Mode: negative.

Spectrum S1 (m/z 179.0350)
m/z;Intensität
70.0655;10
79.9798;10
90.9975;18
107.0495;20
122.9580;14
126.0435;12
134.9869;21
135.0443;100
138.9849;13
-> Likely formula C9H8O4 ([M-H]-, ion C9H7O4-). Estimated probability 0.94. RT = 8.0 min Collision energy 35.
Assigned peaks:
107.0495 C7H7O- loss of C2O3
135.0443 C8H7O2- loss of CO2

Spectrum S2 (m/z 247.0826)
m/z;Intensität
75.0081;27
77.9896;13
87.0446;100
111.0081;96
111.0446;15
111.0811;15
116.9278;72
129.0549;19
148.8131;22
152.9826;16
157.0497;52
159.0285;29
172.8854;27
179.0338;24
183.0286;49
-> Likely formula C10H16O7 ([M-H]-, ion C10H15O7-). Class: Carboxylic acids and derivatives. Estimated probability 0.96. RT = 8.0 min Collision energy 35.
Assigned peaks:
75.0081 C2H3O3-
87.0446 C4H7O2-
111.0081 C5H3O3-
111.0446 C6H7O2-
111.0811 C7H11O-
129.0549 C6H9O3-
157.0497 C7H9O4- loss of C3H6O3
159.0285 C6H7O5- loss of C4H8O2
179.0338 C9H7O4- loss of CH8O3
183.0286 C8H7O5- loss of C2H8O2
Chance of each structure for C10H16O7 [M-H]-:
49% CCOC(=O)CC(O)(CC(=O)OCC)C(=O)O
19% 5-ethoxy-3-ethoxycarbonyl-3-hydroxy-5-oxopentanoic acid, CCOC(=O)CC(O)(CC(=O)O)C(=O)OCC
32% other

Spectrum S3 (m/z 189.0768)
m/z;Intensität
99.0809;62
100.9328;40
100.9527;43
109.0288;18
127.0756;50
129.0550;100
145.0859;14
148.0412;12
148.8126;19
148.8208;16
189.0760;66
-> Ion formula C8H13O5-; adduct and structure open. Estimated probability 1.00. RT = 8.0 min Collision energy 35.
Assigned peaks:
99.0809 C6H11O- loss of C2H2O4
109.0288 C6H5O2- loss of C2H8O3
127.0756 C7H11O2- loss of CH2O3
129.0550 C6H9O3- loss of C2H4O2
145.0859 C7H13O3- loss of CO2
189.0760 C8H13O5- precursor

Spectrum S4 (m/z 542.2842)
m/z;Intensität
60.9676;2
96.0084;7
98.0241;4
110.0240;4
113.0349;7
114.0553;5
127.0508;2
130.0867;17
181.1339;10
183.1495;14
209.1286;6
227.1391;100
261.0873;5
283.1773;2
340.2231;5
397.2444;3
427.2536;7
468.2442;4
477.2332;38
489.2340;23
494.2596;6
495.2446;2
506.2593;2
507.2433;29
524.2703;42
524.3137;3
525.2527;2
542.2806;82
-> Likely formula C24H41N5O9 ([M-H]-, ion C24H40N5O9-). Estimated probability 0.99. RT = 8.0 min Collision energy 35.
Assigned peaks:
96.0084 C4H2NO2-
98.0241 C4H4NO2-
113.0349 C4H5N2O2-
114.0553 C5H8NO2-
130.0867 C6H12NO2-
181.1339 C10H17N2O-
183.1495 C10H19N2O-
209.1286 C11H17N2O2-
227.1391 C11H19N2O3-
261.0873 C13H13N2O4-
340.2231 C17H30N3O4-
427.2536 C20H35N4O6-
477.2332 C23H33N4O7- loss of CH7NO2
489.2340 C24H33N4O7- loss of 2 H2O + NH3
494.2596 C23H36N5O7- loss of CH4O2
507.2433 C24H35N4O8- loss of H2O + NH3
524.2703 C24H38N5O8- loss of H2O
542.2806 C24H40N5O9- precursor

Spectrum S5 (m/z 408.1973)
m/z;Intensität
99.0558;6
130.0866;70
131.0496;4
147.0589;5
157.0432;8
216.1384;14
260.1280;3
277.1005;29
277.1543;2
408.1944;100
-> Ion formula C20H30N3O4S-; adduct and structure open. Class: Polypeptides. Estimated probability 1.00. RT = 8.1 min Collision energy 35.
Assigned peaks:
99.0558 C4H7N2O-
130.0866 C6H12NO2-
131.0496 C9H7O-
147.0589 C5H11N2OS-
157.0432 C6H9N2OS-
216.1384 C14H18NO-
260.1280 C15H18NO3-
277.1005 C14H17N2O2S-
408.1944 C20H30N3O4S- precursor

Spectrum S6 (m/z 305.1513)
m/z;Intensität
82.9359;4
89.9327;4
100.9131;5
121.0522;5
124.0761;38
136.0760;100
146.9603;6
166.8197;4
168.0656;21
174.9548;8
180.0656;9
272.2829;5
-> Ion formula C16H21N2O4-; adduct and structure open. Estimated probability 0.91. RT = 8.2 min Collision energy 35.
Assigned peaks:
124.0761 C7H10NO-
136.0760 C8H10NO-
168.0656 C8H10NO3-
180.0656 C9H10NO3-

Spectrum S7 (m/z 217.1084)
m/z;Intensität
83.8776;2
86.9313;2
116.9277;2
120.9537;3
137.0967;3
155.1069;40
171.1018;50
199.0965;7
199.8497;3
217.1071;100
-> Ion formula C10H17O5-; adduct and structure open. Estimated probability 1.00. RT = 8.2 min Collision energy 35.
Assigned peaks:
137.0967 C9H13O- loss of CH4O4
155.1069 C9H15O2- loss of CH2O3
171.1018 C9H15O3- loss of CH2O2
199.0965 C10H15O4- loss of H2O
217.1071 C10H17O5- precursor

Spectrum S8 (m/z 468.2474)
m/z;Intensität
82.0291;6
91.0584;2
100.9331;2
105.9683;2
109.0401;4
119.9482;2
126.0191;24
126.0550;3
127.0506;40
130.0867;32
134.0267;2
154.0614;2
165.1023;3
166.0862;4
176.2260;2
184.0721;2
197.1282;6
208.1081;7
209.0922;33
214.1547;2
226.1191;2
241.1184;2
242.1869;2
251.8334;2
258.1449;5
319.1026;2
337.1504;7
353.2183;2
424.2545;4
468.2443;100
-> Likely formula C21H35N5O7 ([M-H]-, ion C21H34N5O7-). Class: Polypeptides. Estimated probability 0.98. RT = 8.2 min Collision energy 35.
Assigned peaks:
82.0291 C4H4NO-
109.0401 C5H5N2O-
126.0191 C5H4NO3-
126.0550 C6H8NO2-
127.0506 C5H7N2O2-
130.0867 C6H12NO2-
154.0614 C6H8N3O2-
165.1023 C9H13N2O-
166.0862 C9H12NO2-
184.0721 C7H10N3O3-
197.1282 C10H17N2O2-
208.1081 C10H14N3O2-
209.0922 C10H13N2O3-
214.1547 C10H20N3O2-
226.1191 C10H16N3O3-
241.1184 C11H17N2O4-
242.1869 C12H24N3O2-
258.1449 C11H20N3O4-
337.1504 C15H21N4O5-
353.2183 C17H29N4O4-
424.2545 C20H34N5O5- loss of CO2
468.2443 C21H34N5O7- precursor

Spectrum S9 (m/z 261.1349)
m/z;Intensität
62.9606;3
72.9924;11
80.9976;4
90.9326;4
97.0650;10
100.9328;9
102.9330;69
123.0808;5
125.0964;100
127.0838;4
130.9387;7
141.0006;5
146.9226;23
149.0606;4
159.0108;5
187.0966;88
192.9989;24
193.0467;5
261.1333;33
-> Ion formula C12H21O6-; adduct and structure open. Class: Hydroxy acids and derivatives. Estimated probability 1.00. RT = 8.3 min Collision energy 35.
Assigned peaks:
72.9924 C2HO3-
97.0650 C6H9O-
123.0808 C8H11O-
125.0964 C8H13O-
187.0966 C9H15O4- loss of C3H6O2
261.1333 C12H21O6- precursor

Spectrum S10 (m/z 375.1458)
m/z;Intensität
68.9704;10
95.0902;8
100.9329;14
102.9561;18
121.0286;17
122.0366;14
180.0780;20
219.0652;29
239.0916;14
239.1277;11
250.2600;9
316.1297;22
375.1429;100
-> Best ion formula, uncertain: C20H23O7-. Estimated probability 0.80. RT = 8.3 min Collision energy 35.
Assigned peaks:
121.0286 C7H5O2-
122.0366 C7H6O2-•
180.0780 C10H12O3-•
219.0652 C12H11O4-
239.0916 C12H15O5-
239.1277 C13H19O4-
316.1297 C18H20O5-•
375.1429 C20H23O7- precursor

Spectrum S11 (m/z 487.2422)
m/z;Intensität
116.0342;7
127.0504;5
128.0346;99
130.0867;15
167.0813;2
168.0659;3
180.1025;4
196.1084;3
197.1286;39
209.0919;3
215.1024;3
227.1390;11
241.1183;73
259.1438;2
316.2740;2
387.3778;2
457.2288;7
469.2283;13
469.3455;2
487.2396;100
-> Likely formula C21H36N4O9 ([M-H]-, ion C21H35N4O9-). Class: Carboxylic acids and derivatives. Estimated probability 0.94. RT = 8.3 min Collision energy 35.
Assigned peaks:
116.0342 C4H6NO3-
127.0504 C5H7N2O2-
128.0346 C5H6NO3-
130.0867 C6H12NO2-
197.1286 C10H17N2O2-
227.1390 C11H19N2O3-
241.1183 C11H17N2O4-
457.2288 C20H33N4O8- loss of CH2O
469.2283 C21H33N4O8- loss of H2O
487.2396 C21H35N4O9- precursor

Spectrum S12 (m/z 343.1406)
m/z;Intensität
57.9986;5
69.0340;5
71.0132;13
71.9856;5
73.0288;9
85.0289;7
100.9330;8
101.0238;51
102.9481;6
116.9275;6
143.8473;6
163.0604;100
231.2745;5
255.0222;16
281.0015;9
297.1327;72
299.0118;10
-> Ion formula C16H23O8-; adduct and structure open. Estimated probability 1.00. RT = 8.3 min Collision energy 35.
Assigned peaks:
69.0340 C4H5O-
71.0132 C3H3O2-
73.0288 C3H5O2-
85.0289 C4H5O2-
101.0238 C4H5O3-
163.0604 C6H11O5-
297.1327 C15H21O6- loss of CH2O2

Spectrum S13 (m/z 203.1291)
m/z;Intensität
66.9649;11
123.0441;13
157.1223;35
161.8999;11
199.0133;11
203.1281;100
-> Ion formula C10H19O4-; adduct and structure open. Estimated probability 1.00. RT = 8.4 min Collision energy 35.
Assigned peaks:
123.0441 C7H7O2- loss of C3H12O2
157.1223 C9H17O2- loss of CH2O2
203.1281 C10H19O4- precursor

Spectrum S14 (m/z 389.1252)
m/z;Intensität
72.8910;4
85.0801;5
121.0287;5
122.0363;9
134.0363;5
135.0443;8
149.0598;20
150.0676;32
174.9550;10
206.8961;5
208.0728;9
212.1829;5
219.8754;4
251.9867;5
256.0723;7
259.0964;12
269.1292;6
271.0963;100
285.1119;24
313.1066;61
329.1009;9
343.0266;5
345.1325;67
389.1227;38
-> Likely formula C20H22O8 ([M-H]-, ion C20H21O8-). Estimated probability 0.97. RT = 8.4 min Collision energy 35.
Assigned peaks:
121.0287 C7H5O2-
135.0443 C8H7O2-
149.0598 C9H9O2-
150.0676 C9H10O2-•
259.0964 C15H15O4-
271.0963 C16H15O4-
285.1119 C17H17O4-
313.1066 C18H17O5- loss of C2H4O3
329.1009 C18H17O6- loss of C2H4O2
345.1325 C19H21O6- loss of CO2
389.1227 C20H21O8- precursor

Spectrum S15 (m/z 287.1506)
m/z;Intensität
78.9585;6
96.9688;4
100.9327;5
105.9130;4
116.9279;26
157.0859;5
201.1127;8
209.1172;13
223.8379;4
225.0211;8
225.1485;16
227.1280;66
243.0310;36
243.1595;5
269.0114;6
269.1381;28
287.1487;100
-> Ion formula C14H23O6-; adduct and structure open. Estimated probability 0.90. RT = 8.5 min Collision energy 35.
Assigned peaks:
157.0859 C8H13O3-
201.1127 C10H17O4- loss of C4H6O2
209.1172 C12H17O3- loss of C2H6O3
225.1485 C13H21O3- loss of CH2O3
227.1280 C12H19O4- loss of C2H4O2
243.1595 C13H23O4- loss of CO2
269.1381 C14H21O5- loss of H2O
287.1487 C14H23O6- precursor

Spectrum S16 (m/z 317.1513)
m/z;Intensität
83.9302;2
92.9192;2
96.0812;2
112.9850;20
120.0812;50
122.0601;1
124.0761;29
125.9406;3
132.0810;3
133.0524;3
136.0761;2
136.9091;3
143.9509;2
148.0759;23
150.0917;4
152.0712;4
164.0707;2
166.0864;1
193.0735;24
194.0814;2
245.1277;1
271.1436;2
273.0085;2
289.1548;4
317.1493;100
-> Best ion formula, uncertain: C17H21N2O4-. Estimated probability 0.90. RT = 8.6 min Collision energy 35.
Assigned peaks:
120.0812 C8H10N-
124.0761 C7H10NO-
132.0810 C9H10N-
148.0759 C9H10NO-
150.0917 C9H12NO-
152.0712 C8H10NO2-
193.0735 C10H11NO3-•
194.0814 C10H12NO3-
271.1436 C16H19N2O2- loss of CH2O2
289.1548 C16H21N2O3- loss of CO
317.1493 C17H21N2O4- precursor

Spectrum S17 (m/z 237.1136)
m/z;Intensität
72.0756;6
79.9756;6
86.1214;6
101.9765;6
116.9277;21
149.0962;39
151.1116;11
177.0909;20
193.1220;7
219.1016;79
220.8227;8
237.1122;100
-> Ion formula C13H17O4-; adduct and structure open. Estimated probability 0.97. RT = 8.6 min Collision energy 35.
Assigned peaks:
149.0962 C10H13O- loss of C3H4O3
151.1116 C10H15O- loss of C3H2O3
177.0909 C11H13O2- loss of C2H4O2
193.1220 C12H17O2- loss of CO2
219.1016 C13H15O3- loss of H2O
237.1122 C13H17O4- precursor

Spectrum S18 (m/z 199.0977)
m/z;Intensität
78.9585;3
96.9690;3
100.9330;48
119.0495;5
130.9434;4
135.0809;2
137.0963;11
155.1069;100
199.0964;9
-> Likely formula C10H16O4 ([M-H]-, ion C10H15O4-). Estimated probability 0.95. RT = 8.7 min Collision energy 35.
Assigned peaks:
119.0495 C8H7O- loss of C2H8O3
137.0963 C9H13O- loss of CH2O3
155.1069 C9H15O2- loss of CO2
199.0964 C10H15O4- precursor
Chance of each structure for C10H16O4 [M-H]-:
18% 2,7-dimethyloct-4-enedioic acid, CC(CC=CCC(C)C(=O)O)C(=O)O
6% 2,6R-Dimethyl-2E-octen-1,8-dioic acid, CC(=CCCC(C)CC(=O)O)C(=O)O
3% 2,4,6-trimethylhept-2-enedioic acid, CC(=CC(C)CC(C)C(=O)O)C(=O)O
73% other

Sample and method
Species: Homo sapiens
MS platform: Thermo Fusion Tribrid Orbitrap
Study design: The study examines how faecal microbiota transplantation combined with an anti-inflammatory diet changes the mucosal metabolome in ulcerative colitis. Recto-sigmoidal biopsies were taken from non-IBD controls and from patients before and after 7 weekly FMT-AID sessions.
Treatment: before FMT-AID
Clinical group: ulcerative colitis
Material: colon biopsy
Run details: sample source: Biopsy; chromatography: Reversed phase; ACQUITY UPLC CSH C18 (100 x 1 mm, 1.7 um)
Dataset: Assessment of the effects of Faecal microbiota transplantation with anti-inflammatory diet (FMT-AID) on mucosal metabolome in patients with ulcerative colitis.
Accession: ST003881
